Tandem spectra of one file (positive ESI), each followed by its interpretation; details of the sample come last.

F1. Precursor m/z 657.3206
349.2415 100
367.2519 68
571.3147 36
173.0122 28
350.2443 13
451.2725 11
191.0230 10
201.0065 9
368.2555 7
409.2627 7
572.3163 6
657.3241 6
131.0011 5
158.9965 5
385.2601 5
Unknown. Retention 7.1 min.

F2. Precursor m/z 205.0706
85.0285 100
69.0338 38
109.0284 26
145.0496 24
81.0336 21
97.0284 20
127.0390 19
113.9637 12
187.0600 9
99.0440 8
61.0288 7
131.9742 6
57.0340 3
Composition C8H13O6+; not identified further. Retention 7.1 min.

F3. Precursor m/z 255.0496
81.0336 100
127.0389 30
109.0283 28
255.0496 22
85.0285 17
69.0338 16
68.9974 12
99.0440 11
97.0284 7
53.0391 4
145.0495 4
Ion C11H11O7+; neutral C11H10O7, RDBE 7; structure open. Retention 7.2 min.

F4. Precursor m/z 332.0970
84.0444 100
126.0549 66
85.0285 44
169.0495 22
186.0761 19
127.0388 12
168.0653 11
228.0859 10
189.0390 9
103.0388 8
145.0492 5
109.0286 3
Ion formula probably C13H18NO9+. Retention 7.3 min.

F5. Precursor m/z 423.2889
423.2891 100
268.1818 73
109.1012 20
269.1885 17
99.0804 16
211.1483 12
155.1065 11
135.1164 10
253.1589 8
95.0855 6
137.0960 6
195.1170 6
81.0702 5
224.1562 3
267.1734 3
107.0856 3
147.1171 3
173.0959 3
Composition C28H39O3+; not identified further. Likely class: Steroids and steroid derivatives. Retention 7.3 min.

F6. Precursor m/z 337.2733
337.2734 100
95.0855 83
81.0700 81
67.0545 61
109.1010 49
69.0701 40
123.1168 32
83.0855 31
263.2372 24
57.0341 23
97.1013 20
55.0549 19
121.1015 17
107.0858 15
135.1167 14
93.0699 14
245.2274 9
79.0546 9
Lipid MG 18:2 (C21H38O4, [M+H-H2O]+); chains and positions are not fixed. Retention 7.4 min.

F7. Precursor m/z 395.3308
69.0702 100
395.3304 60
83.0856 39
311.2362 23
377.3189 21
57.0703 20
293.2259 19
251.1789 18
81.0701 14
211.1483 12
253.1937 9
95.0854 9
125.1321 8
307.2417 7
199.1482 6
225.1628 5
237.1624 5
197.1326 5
Composition C28H43O+; not identified further. Likely class: Steroids and steroid derivatives. Retention 7.6 min.

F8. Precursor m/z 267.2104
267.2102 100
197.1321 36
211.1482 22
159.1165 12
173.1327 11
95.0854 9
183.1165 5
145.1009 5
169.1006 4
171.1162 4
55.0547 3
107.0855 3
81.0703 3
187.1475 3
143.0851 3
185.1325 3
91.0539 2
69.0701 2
Composition C20H27+; not identified further. Retention 7.6 min.

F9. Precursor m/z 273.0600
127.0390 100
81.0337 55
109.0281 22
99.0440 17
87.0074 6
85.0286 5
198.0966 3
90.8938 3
Ion formula probably C11H13O8+. Retention 7.7 min.

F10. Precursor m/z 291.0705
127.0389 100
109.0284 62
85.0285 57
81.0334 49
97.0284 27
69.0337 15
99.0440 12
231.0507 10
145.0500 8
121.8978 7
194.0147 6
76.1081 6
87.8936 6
Composition C11H15O9+; not identified further. Retention 7.7 min.

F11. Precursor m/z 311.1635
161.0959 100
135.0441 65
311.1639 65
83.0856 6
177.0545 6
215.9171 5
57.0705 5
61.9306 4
Composition C20H23O3+; not identified further. Likely class: Linear 1,3-diarylpropanoids. Retention 7.7 min.

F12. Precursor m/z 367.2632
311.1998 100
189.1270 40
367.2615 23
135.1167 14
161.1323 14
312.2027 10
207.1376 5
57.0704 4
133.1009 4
Ion formula probably C25H35O2+. Retention 7.8 min.

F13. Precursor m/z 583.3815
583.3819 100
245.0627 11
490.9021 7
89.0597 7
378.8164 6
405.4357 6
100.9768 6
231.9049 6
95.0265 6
Not annotated. Retention 7.8 min.

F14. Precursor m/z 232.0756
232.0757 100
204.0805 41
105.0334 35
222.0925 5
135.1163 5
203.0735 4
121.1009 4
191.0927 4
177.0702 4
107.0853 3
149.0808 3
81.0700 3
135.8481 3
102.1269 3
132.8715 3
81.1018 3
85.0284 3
Composition C16H10NO+; not identified further. Another ion of the same compound would help confirm this. Retention 7.9 min.

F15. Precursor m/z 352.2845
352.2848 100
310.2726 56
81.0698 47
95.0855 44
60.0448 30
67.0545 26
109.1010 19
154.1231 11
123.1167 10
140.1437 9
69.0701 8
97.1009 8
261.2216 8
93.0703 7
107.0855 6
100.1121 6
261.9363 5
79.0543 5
Composition C21H38NO3+; not identified further. Likely class: Fatty Acyls. Retention 7.9 min.

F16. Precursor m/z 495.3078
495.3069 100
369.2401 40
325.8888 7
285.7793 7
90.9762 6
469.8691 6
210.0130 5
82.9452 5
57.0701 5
No annotation. Retention 8.0 min.

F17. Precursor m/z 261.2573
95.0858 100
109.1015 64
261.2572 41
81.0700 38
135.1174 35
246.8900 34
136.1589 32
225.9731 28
Composition C19H33+; not identified further. Retention 8.2 min.

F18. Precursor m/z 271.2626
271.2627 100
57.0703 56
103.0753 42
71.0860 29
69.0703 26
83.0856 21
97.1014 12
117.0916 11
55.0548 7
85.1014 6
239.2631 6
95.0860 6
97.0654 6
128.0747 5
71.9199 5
Ion C17H35O2+, likely [M+H]+ of C17H34O2; structure open. Likely class: Fatty Acyls. Retention 9.2 min.

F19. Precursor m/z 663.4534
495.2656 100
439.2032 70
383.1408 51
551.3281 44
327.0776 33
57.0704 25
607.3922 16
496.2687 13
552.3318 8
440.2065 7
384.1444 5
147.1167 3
Composition C42H64O4P+; not identified further. Likely class: Organic phosphoric acids and derivatives. Retention 10.6 min.

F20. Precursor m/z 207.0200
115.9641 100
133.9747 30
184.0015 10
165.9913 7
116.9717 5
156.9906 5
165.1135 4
Not annotated. Retention 10.7 min.

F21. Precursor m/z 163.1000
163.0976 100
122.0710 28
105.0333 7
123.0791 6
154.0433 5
Composition C8H11N4+; not identified further. Retention 11.5 min.

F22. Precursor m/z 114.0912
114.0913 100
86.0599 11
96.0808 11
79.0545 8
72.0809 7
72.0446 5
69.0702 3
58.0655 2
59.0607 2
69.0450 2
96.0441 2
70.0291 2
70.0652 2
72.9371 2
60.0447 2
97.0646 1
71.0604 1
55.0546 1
Composition C6H12NO+; not identified further. Retention 11.7 min.

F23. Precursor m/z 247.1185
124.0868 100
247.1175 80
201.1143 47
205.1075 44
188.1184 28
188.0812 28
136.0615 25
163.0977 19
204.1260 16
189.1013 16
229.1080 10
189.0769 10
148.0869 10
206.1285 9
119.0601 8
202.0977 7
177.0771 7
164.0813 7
Composition C12H15N4O2+; not identified further. Retention 11.8 min.

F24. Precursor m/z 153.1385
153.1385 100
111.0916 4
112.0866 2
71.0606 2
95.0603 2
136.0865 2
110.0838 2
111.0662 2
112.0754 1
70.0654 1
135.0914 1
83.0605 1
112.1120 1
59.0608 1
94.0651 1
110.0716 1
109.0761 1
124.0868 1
Composition C9H17N2+; not identified further. Retention 11.8 min.

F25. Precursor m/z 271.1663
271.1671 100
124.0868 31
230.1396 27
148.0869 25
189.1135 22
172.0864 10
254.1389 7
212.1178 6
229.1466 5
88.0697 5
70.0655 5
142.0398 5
Ion formula probably C14H19N6+. Retention 11.8 min.

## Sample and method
Source given for the study: C57BL/6N
Instrument: Q Exactive
Study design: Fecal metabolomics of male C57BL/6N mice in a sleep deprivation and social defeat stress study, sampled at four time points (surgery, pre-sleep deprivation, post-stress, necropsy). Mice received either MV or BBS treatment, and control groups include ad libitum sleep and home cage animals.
Latitude and longitude as deposited: 42.06 N, 87.67 W
Method: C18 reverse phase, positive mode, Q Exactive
Extract: methanol-water (1:1)
Material: rodent bedding
Time: necropsy
Study: ONR Primary - Stool
